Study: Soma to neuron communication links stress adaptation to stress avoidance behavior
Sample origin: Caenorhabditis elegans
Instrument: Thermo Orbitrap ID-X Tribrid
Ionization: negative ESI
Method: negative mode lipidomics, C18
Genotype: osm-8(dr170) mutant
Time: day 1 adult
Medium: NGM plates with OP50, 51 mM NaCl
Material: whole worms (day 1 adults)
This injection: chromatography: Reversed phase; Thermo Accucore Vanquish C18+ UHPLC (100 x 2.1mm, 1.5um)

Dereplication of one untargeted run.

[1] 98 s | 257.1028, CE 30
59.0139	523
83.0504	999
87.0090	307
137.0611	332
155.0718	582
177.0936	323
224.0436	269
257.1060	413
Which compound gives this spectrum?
Composition C12H17O6-; not identified further. Estimated probability 0.99.
Annotated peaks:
- 59.0139 C2H3O2- (C10H14O4 lost)
- 83.0504 C5H7O- (C7H10O5 lost)
- 87.0090 C3H3O3- (C9H14O3 lost)
- 137.0611 C8H9O2- (C4H8O4 lost)
- 155.0718 C8H11O3- (C4H6O3 lost)
- 257.1060 C12H17O6- (precursor)

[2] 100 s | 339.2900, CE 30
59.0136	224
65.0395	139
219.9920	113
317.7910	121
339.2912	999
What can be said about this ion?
Composition C21H39O3-; not identified further. Estimated probability 0.93.
Annotated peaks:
- 59.0136 C2H3O2-
- 65.0395 C5H5-
- 339.2912 C21H39O3- (precursor)

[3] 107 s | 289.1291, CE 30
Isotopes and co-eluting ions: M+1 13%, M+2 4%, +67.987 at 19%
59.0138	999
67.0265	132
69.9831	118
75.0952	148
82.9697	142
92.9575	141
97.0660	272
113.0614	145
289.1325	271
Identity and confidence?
Composition C13H21O7-; not identified further. Estimated probability 0.99.
Annotated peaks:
- 59.0138 C2H3O2-
- 97.0660 C6H9O- (C7H12O6 lost)
- 113.0614 C6H9O2- (C7H12O5 lost)
- 289.1325 C13H21O7- (precursor)

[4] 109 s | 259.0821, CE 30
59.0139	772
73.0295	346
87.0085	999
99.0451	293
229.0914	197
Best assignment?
Composition C11H15O7-; not identified further. Estimated probability 0.99.
Annotated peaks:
- 59.0139 C2H3O2-
- 73.0295 C3H5O2- (C8H10O5 lost)
- 87.0085 C3H3O3- (C8H12O4 lost)
- 99.0451 C5H7O2- (C6H8O5 lost)

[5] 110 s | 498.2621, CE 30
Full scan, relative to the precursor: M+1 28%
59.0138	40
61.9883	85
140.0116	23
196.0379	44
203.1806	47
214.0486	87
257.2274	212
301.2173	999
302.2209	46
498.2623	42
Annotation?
Level 3: LPE 20:5 | C25H42NO7P | [M-H]-.
Annotated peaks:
- 196.0379 C5H11NO5P-
- 203.1806 C15H23-
- 214.0486 C5H13NO6P-
- 257.2274 C19H29-
- 301.2173 C20H29O2- (C5H12NO5P lost)
- 498.2623 C25H41NO7P- (precursor)

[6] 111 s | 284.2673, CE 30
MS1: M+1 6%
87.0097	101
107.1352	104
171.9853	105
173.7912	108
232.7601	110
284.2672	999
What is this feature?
No confident match or formula.

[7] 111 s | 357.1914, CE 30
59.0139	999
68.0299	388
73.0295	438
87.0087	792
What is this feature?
Composition C18H29O7-; not identified further. Estimated probability 1.00.
Annotated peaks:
- 59.0139 C2H3O2-
- 73.0295 C3H5O2-
- 87.0087 C3H3O3-

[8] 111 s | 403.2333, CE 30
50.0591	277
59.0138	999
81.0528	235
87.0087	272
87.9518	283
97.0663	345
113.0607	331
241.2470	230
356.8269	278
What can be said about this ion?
Composition C20H35O8-; not identified further. Estimated probability 0.98.
Annotated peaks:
- 59.0138 C2H3O2-
- 87.0087 C3H3O3-
- 97.0663 C6H9O-
- 113.0607 C6H9O2-

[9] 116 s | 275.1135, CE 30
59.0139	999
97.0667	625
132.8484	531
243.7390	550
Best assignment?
Composition C12H19O7-; not identified further. Estimated probability 0.92.
Annotated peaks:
- 59.0139 C2H3O2-
- 97.0667 C6H9O- (C6H10O6 lost)

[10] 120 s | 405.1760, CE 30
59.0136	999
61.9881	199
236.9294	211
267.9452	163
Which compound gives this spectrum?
Composition C18H29O10-; not identified further. Estimated probability 0.97.
Annotated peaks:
- 59.0136 C2H3O2-

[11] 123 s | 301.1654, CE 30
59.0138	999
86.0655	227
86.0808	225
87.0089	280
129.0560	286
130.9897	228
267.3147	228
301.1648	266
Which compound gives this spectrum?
Composition C15H25O6-; not identified further. Estimated probability 0.99.
Annotated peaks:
- 59.0138 C2H3O2-
- 87.0089 C3H3O3-
- 129.0560 C6H9O3- (C9H16O3 lost)
- 301.1648 C15H25O6- (precursor)

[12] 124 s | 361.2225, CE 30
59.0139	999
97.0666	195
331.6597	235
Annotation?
Composition C18H33O7-; not identified further. Estimated probability 0.95.
Annotated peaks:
- 59.0139 C2H3O2-
- 97.0666 C6H9O-

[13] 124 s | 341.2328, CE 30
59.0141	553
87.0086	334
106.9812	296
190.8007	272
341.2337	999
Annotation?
Composition C19H33O5-; not identified further. Estimated probability 0.91.
Annotated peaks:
- 59.0141 C2H3O2-
- 87.0086 C3H3O3-
- 341.2337 C19H33O5- (precursor)

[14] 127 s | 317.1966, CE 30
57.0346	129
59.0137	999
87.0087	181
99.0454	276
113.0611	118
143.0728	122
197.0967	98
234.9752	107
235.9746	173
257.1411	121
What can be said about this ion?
Composition C16H29O6-; not identified further. Estimated probability 0.98.
Annotated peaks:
- 57.0346 C3H5O-
- 59.0137 C2H3O2-
- 87.0087 C3H3O3-
- 99.0454 C5H7O2-
- 113.0611 C6H9O2-

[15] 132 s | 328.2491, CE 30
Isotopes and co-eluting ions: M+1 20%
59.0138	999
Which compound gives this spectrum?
Composition C18H34NO4-; not identified further. Estimated probability 0.97.
Annotated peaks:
- 59.0138 C2H3O2-

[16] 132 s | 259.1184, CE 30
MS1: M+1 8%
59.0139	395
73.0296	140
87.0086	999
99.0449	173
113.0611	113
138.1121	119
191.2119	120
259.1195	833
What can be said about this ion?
Composition C12H19O6-; not identified further. Estimated probability 1.00.
Annotated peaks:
- 59.0139 C2H3O2-
- 73.0296 C3H5O2- (C9H14O4 lost)
- 87.0086 C3H3O3- (C9H16O3 lost)
- 99.0449 C5H7O2- (C7H12O4 lost)
- 113.0611 C6H9O2- (C6H10O4 lost)
- 259.1195 C12H19O6- (precursor)

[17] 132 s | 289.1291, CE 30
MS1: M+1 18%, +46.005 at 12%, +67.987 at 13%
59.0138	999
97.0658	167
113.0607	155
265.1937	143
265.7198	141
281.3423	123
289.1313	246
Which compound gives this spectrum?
Composition C13H21O7-; not identified further. Estimated probability 0.99.
Annotated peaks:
- 59.0138 C2H3O2-
- 97.0658 C6H9O- (C7H12O6 lost)
- 113.0607 C6H9O2- (C7H12O5 lost)
- 289.1313 C13H21O7- (precursor)

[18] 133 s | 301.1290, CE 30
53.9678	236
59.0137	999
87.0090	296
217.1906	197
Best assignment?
Composition C14H21O7-; not identified further. Estimated probability 0.91.
Annotated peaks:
- 59.0137 C2H3O2-
- 87.0090 C3H3O3-

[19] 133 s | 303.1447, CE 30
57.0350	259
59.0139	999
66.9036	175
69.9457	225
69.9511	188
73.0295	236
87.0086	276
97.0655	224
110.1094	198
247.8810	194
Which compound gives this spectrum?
Composition C14H23O7-; not identified further. Estimated probability 0.92.
Annotated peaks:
- 57.0350 C3H5O-
- 59.0139 C2H3O2-
- 73.0295 C3H5O2-
- 87.0086 C3H3O3-
- 97.0655 C6H9O-

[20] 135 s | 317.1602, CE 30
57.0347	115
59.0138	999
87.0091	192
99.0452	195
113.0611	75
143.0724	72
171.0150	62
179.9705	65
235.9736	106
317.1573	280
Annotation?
Composition C15H25O7-; not identified further. Estimated probability 0.92.
Annotated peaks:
- 57.0347 C3H5O-
- 59.0138 C2H3O2-
- 87.0091 C3H3O3-
- 99.0452 C5H7O2-
- 113.0611 C6H9O2-
- 317.1573 C15H25O7- (precursor)
